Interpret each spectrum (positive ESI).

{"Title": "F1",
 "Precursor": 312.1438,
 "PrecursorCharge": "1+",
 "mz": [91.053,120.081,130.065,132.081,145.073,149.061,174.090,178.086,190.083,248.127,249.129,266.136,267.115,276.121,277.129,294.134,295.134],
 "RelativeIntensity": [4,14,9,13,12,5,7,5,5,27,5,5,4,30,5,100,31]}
Ion C15H22NO6+, likely [M+H]+ of C15H21NO6; structure open. It comes off at 124 s.
Fragment ions: m/z 91.053 C7H7+ | m/z 120.081 C8H10N+ | m/z 130.065 C9H8N+ | m/z 132.081 C9H10N+ | m/z 174.090 C11H12NO+ | m/z 178.086 C10H12NO2+ | m/z 248.127 C14H18NO3+ | m/z 266.136 C14H20NO4+ | m/z 276.121 C15H18NO4+ | m/z 294.134 C15H20NO5+
Ranked candidates for C15H21NO6 [M+H]+: CC1OC(O)(CNC(Cc2ccccc2)C(=O)O)C(O)C1O (in silico): 0.14 | CC1OC(O)C(NC(Cc2ccccc2)C(=O)O)C(O)C1O (in silico): 0.03 | not listed: 0.83

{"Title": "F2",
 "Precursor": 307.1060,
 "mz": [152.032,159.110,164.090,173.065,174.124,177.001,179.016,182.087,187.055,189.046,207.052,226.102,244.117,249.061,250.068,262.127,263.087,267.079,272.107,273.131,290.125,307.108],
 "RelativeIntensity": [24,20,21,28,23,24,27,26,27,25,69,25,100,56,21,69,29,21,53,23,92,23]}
Unassigned. It comes off at 51 s.

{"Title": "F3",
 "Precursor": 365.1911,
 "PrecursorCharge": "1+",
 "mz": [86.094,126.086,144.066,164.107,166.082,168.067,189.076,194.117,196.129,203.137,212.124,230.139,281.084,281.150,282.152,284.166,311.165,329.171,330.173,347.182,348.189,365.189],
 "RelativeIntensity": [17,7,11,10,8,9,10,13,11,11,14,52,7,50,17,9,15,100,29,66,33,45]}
Ion C15H29N2O8+, likely [M+H]+ of C15H28N2O8; structure open. It comes off at 61 s.
Fragment ions: m/z 144.066 C6H10NO3+ | m/z 164.107 C10H14NO+ | m/z 189.076 C8H13O5+ | m/z 194.117 C11H16NO2+ | m/z 203.137 C9H19N2O3+ | m/z 230.139 C11H20NO4+ | m/z 281.150 C14H21N2O4+ | m/z 329.171 C15H25N2O6+ | m/z 347.182 C15H27N2O7+ | m/z 365.189 precursor

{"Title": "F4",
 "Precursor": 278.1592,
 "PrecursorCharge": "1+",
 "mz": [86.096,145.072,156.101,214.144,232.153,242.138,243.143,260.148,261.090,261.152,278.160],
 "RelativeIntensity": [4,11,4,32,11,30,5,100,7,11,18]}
Ion C12H24NO6+, likely [M+H]+ of C12H23NO6; structure open. It comes off at 64 s.
Fragment ions: m/z 86.096 C5H12N+ | m/z 156.101 C8H14NO2+ | m/z 214.144 C11H20NO3+ | m/z 232.153 C11H22NO4+ | m/z 242.138 C12H20NO4+ | m/z 260.148 C12H22NO5+ | m/z 278.160 precursor

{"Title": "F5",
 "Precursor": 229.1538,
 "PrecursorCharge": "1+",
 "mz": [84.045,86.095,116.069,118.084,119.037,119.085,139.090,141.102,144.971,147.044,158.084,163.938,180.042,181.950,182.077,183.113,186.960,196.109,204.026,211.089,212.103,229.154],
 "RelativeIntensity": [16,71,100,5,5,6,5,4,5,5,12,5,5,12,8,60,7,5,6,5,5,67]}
Ion C11H21N2O3+, likely [M+H]+ of C11H20N2O3; structure open. Likely class: Carboxylic acids and derivatives. It comes off at 126 s.
Fragment ions: m/z 84.045 C4H6NO+ | m/z 86.095 C5H12N+ | m/z 116.069 C5H10NO2+ | m/z 119.085 C9H11+ | m/z 141.102 C7H13N2O+ | m/z 183.113 C9H15N2O2+ | m/z 229.154 precursor
Ranked candidates for C11H20N2O3 [M+H]+: H-Ile-Pro-OH, CCC(C)C(N)C(=O)N1CCCC1C(=O)O: 0.19 | Leucylproline, CC(C)CC(N)C(=O)N1CCCC1C(=O)O: 0.10 | not listed: 0.71

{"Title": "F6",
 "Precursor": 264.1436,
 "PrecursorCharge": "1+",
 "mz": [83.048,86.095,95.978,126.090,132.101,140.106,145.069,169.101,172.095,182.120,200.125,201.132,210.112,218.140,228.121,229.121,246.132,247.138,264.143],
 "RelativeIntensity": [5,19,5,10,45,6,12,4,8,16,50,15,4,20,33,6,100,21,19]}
Ion C11H22NO6+, likely [M+H]+ of C11H21NO6; structure open. Likely class: Carboxylic acids and derivatives. It comes off at 31 s.
Fragment ions: m/z 83.048 C5H7O+ | m/z 86.095 C5H12N+ | m/z 126.090 C7H12NO+ | m/z 132.101 C6H14NO2+ | m/z 140.106 C8H14NO+ | m/z 172.095 C8H14NO3+ | m/z 210.112 C11H16NO3+ | m/z 228.121 C11H18NO4+ | m/z 246.132 C11H20NO5+ | m/z 264.143 precursor
Ranked candidates for C11H21NO6 [M+H]+: CC(C)CC(NCC(=O)C(O)C(O)CO)C(=O)O: 0.19 | CC(C)CC(NCC1(O)OCC(O)C1O)C(=O)O (in silico): 0.11 | CCC(C)C(NCC(=O)C(O)C(O)CO)C(=O)O: 0.04 | not listed: 0.66

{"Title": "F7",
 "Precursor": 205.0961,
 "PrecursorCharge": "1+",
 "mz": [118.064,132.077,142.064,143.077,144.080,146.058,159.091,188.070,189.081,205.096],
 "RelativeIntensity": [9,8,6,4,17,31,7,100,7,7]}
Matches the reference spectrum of Tryptophan. Formula C11H12N2O2, ion [M+H]+, structure NC(Cc1c[nH]c2ccccc12)C(=O)O. Ambiguous: O=C(O)CNCc1c[nH]c2ccccc12 fits too. (Organoheterocyclic compounds / Indoles and derivatives). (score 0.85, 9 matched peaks). It comes off at 120 s.
Fragment ions: m/z 118.064 C8H8N+ | m/z 142.064 C10H8N+ | m/z 144.080 C10H10N+ | m/z 146.058 C9H8NO+ | m/z 159.091 C10H11N2+ | m/z 188.070 C11H10NO2+ | m/z 205.096 precursor

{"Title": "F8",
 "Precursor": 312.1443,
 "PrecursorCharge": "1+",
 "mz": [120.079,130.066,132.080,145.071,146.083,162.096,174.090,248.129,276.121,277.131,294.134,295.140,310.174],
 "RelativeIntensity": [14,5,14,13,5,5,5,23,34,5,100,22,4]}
Ion C15H22NO6+, likely [M+H]+ of C15H21NO6; structure open. It comes off at 127 s.
Fragment ions: m/z 120.079 C8H10N+ | m/z 132.080 C9H10N+ | m/z 174.090 C11H12NO+ | m/z 276.121 C15H18NO4+ | m/z 294.134 C15H20NO5+
Ranked candidates for C15H21NO6 [M+H]+: CC1OC(O)(CNC(Cc2ccccc2)C(=O)O)C(O)C1O (in silico): 0.14 | CC1OC(O)C(NC(Cc2ccccc2)C(=O)O)C(O)C1O (in silico): 0.03 | not listed: 0.83

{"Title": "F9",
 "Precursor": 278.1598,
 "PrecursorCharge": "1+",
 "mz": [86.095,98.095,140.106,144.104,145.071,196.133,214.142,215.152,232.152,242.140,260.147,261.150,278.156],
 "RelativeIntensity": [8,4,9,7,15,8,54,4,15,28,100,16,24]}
Ion C12H24NO6+, likely [M+H]+ of C12H23NO6; structure open. It comes off at 57 s.
Fragment ions: m/z 86.095 C5H12N+ | m/z 98.095 C6H12N+ | m/z 140.106 C8H14NO+ | m/z 196.133 C11H18NO2+ | m/z 214.142 C11H20NO3+ | m/z 232.152 C11H22NO4+ | m/z 260.147 C12H22NO5+ | m/z 278.156 precursor

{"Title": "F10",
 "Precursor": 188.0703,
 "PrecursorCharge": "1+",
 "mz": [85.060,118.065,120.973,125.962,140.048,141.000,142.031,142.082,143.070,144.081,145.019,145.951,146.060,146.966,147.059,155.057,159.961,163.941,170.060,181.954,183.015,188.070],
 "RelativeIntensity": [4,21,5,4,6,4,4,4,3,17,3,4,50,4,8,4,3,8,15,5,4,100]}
Ion formula C11H10NO2+; adduct and structure open. It comes off at 121 s.
Fragment ions: m/z 118.065 C8H8N+ | m/z 140.048 C10H6N+ | m/z 144.081 C10H10N+ | m/z 146.060 C9H8NO+ | m/z 170.060 C11H8NO+ | m/z 188.070 precursor

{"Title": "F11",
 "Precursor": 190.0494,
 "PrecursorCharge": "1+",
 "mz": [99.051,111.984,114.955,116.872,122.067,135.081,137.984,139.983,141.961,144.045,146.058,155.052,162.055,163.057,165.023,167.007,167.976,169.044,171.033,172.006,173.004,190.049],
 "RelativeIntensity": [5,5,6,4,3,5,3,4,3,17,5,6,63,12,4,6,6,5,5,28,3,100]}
Ion C10H8NO3+, likely [M+H]+ of C10H7NO3; structure open. It comes off at 137 s.
Fragment ions: m/z 144.045 C9H6NO+ | m/z 146.058 C9H8NO+ | m/z 162.055 C9H8NO2+ | m/z 190.049 precursor

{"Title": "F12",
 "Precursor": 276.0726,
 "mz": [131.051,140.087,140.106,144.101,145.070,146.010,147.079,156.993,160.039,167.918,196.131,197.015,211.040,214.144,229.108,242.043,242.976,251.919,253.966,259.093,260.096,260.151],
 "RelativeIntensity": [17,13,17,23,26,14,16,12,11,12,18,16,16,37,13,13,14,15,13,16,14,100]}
Not annotated. It comes off at 84 s.

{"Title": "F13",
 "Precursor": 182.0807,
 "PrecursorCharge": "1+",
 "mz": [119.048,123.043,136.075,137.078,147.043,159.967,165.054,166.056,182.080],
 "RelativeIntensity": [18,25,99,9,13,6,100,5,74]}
Level 2: Tyrosine | C9H11NO3 | [M+H]+ | NC(Cc1ccc(O)cc1)C(=O)O. Belongs to Carboxylic acids and derivatives. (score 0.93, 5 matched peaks). It comes off at 31 s.
Fragment ions: m/z 119.048 C8H7O+ | m/z 123.043 C7H7O2+ | m/z 136.075 C8H10NO+ | m/z 147.043 C9H7O2+ | m/z 165.054 C9H9O3+ | m/z 182.080 precursor

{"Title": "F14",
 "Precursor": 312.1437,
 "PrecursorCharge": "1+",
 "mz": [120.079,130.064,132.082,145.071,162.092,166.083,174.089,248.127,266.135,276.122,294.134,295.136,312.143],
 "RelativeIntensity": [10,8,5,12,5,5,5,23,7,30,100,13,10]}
Ion C15H22NO6+, likely [M+H]+ of C15H21NO6; structure open. It comes off at 125 s.
Fragment ions: m/z 120.079 C8H10N+ | m/z 130.064 C9H8N+ | m/z 162.092 C10H12NO+ | m/z 248.127 C14H18NO3+ | m/z 276.122 C15H18NO4+ | m/z 294.134 C15H20NO5+ | m/z 312.143 precursor
Ranked candidates for C15H21NO6 [M+H]+: CC1OC(O)(CNC(Cc2ccccc2)C(=O)O)C(O)C1O (in silico): 0.14 | CC1OC(O)C(NC(Cc2ccccc2)C(=O)O)C(O)C1O (in silico): 0.03 | not listed: 0.83

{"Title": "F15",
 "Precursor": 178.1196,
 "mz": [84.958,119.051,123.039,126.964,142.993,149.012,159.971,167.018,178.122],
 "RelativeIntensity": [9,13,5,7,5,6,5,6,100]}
No annotation. It comes off at 109 s.

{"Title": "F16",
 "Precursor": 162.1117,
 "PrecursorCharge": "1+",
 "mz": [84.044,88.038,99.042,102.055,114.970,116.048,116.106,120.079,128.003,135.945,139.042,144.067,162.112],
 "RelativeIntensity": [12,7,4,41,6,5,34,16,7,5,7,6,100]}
Ion formula C7H16NO3+; adduct and structure open. Likely class: Carboxylic acids and derivatives. It comes off at 57 s.
Fragment ions: m/z 84.044 C4H6NO+ | m/z 88.038 C3H6NO2+ | m/z 102.055 C4H8NO2+ | m/z 116.106 C6H14NO+ | m/z 162.112 precursor

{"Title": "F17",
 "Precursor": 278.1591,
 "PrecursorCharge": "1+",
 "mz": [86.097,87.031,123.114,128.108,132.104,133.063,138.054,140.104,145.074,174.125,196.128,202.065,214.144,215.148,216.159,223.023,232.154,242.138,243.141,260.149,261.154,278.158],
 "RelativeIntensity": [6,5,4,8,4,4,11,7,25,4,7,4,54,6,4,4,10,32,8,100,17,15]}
Ion C12H24NO6+, likely [M+H]+ of C12H23NO6; structure open. It comes off at 57 s.
Fragment ions: m/z 86.097 C5H12N+ | m/z 128.108 C7H14NO+ | m/z 138.054 C7H8NO2+ | m/z 214.144 C11H20NO3+ | m/z 216.159 C11H22NO3+ | m/z 232.154 C11H22NO4+ | m/z 242.138 C12H20NO4+ | m/z 260.149 C12H22NO5+ | m/z 278.158 precursor

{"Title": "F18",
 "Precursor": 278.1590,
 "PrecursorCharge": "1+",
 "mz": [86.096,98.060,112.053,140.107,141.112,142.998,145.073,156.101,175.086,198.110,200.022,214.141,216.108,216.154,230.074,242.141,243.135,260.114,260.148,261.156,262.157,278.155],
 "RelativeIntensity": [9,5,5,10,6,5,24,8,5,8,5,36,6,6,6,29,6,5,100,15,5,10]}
Ion C12H24NO6+, likely [M+H]+ of C12H23NO6; structure open. It comes off at 56 s.
Fragment ions: m/z 86.096 C5H12N+ | m/z 98.060 C5H8NO+ | m/z 140.107 C8H14NO+ | m/z 142.998 C5H3O5+ | m/z 156.101 C8H14NO2+ | m/z 214.141 C11H20NO3+ | m/z 260.148 C12H22NO5+ | m/z 278.155 precursor

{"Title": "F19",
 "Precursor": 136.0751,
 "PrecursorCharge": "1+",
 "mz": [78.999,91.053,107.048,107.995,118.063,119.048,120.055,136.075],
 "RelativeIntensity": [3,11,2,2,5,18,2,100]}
Ion formula C8H10NO+; adduct and structure open. Possibly formed in the source. It comes off at 34 s.
Fragment ions: m/z 91.053 C7H7+ | m/z 107.048 C7H7O+ | m/z 119.048 C8H7O+ | m/z 136.075 precursor

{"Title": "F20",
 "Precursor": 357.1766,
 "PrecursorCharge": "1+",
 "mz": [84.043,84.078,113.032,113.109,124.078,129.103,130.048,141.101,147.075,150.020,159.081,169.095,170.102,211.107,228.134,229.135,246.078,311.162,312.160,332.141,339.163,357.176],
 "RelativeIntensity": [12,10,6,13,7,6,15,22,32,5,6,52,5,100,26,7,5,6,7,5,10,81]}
Ion C15H25N4O6+, likely [M+H]+ of C15H24N4O6; structure open. Likely class: Carboxylic acids and derivatives. It comes off at 125 s.
Fragment ions: m/z 84.043 C4H6NO+ | m/z 129.103 C6H13N2O+ | m/z 141.101 C7H13N2O+ | m/z 147.075 C5H11N2O3+ | m/z 169.095 C8H13N2O2+ | m/z 211.107 C10H15N2O3+ | m/z 228.134 C10H18N3O3+ | m/z 339.163 C15H23N4O5+ | m/z 357.176 precursor
Ranked candidates for C15H24N4O6 [M+H]+: CC(C)CC1NC(=O)C(CC(=O)NC(CCC(N)=O)C(=O)O)NC1=O (in silico): 0.12 | not listed: 0.88

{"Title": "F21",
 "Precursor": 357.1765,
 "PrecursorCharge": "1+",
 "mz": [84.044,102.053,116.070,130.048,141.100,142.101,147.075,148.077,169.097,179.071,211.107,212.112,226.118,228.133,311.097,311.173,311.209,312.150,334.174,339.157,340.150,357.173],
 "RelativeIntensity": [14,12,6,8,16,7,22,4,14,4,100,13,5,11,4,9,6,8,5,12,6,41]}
Ion C15H25N4O6+, likely [M+H]+ of C15H24N4O6; structure open. Likely class: Carboxylic acids and derivatives. It comes off at 126 s.
Fragment ions: m/z 84.044 C4H6NO+ | m/z 116.070 C5H10NO2+ | m/z 141.100 C7H13N2O+ | m/z 147.075 C5H11N2O3+ | m/z 169.097 C8H13N2O2+ | m/z 211.107 C10H15N2O3+ | m/z 226.118 C10H16N3O3+ | m/z 228.133 C10H18N3O3+ | m/z 340.150 C15H22N3O6+ | m/z 357.173 precursor
Ranked candidates for C15H24N4O6 [M+H]+: CC(C)CC1NC(=O)C(CC(=O)NC(CCC(N)=O)C(=O)O)NC1=O (in silico): 0.12 | not listed: 0.88

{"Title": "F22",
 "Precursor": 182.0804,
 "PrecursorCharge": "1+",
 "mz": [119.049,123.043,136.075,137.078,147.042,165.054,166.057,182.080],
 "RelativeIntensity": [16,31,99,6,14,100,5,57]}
Neutral formula C9H11NO3 ([M+H]+); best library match Tyrosine, SMILES C(c1ccc(O)cc1)C(N)C(=O)O. (Organic acids and derivatives > Carboxylic acids and derivatives). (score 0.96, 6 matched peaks). It comes off at 35 s.
Fragment ions: m/z 119.049 C8H7O+ | m/z 123.043 C7H7O2+ | m/z 136.075 C8H10NO+ | m/z 147.042 C9H7O2+ | m/z 165.054 C9H9O3+ | m/z 182.080 precursor

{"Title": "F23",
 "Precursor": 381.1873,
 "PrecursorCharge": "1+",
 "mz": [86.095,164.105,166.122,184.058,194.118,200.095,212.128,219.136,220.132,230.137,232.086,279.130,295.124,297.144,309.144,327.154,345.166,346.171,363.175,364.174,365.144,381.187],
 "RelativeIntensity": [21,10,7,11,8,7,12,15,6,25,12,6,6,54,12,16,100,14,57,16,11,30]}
Ion C15H29N2O9+, likely [M+H]+ of C15H28N2O9; structure open. Likely class: Carboxylic acids and derivatives. It comes off at 39 s.
Fragment ions: m/z 86.095 C5H12N+ | m/z 164.105 C10H14NO+ | m/z 166.122 C10H16NO+ | m/z 194.118 C11H16NO2+ | m/z 212.128 C11H18NO3+ | m/z 219.136 C14H19O2+ | m/z 220.132 C13H18NO2+ | m/z 230.137 C11H20NO4+ | m/z 297.144 C14H21N2O5+ | m/z 309.144 C15H21N2O5+ | m/z 327.154 C15H23N2O6+ | m/z 345.166 C15H25N2O7+ | m/z 363.175 C15H27N2O8+ | m/z 381.187 precursor

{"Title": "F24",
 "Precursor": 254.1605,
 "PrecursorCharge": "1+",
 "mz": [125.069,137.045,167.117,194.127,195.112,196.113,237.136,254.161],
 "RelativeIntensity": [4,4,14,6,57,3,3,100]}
Ion formula C11H20N5O2+; adduct and structure open. Likely class: Carboxylic acids and derivatives. It comes off at 57 s.
Fragment ions: m/z 137.045 C5H5N4O+ | m/z 167.117 C9H15N2O+ | m/z 194.127 C10H16N3O+ | m/z 195.112 C10H15N2O2+ | m/z 254.161 precursor

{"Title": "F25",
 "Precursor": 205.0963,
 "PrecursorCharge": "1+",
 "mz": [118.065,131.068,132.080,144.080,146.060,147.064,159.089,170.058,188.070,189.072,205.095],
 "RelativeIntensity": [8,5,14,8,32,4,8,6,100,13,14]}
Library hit: Tryptophan; C11H12N2O2; [M+H]+; NC(Cc1c[nH]c2ccccc12)C(=O)O. The spectrum does not separate it from O=C(O)CNCc1c[nH]c2ccccc12. Compound class: Indoles and derivatives. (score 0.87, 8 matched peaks). It comes off at 121 s.
Fragment ions: m/z 118.065 C8H8N+ | m/z 132.080 C9H10N+ | m/z 144.080 C10H10N+ | m/z 146.060 C9H8NO+ | m/z 170.058 C11H8NO+ | m/z 188.070 C11H10NO2+ | m/z 205.095 precursor

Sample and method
Sample origin: Homo sapiens
Mass spectrometer: maXis
Study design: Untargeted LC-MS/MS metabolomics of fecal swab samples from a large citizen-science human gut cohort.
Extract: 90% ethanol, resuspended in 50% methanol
Material: feces
Clinical group: unhealthy (not otherwise specified)
Project: AmericanGut3K dataset
Accession: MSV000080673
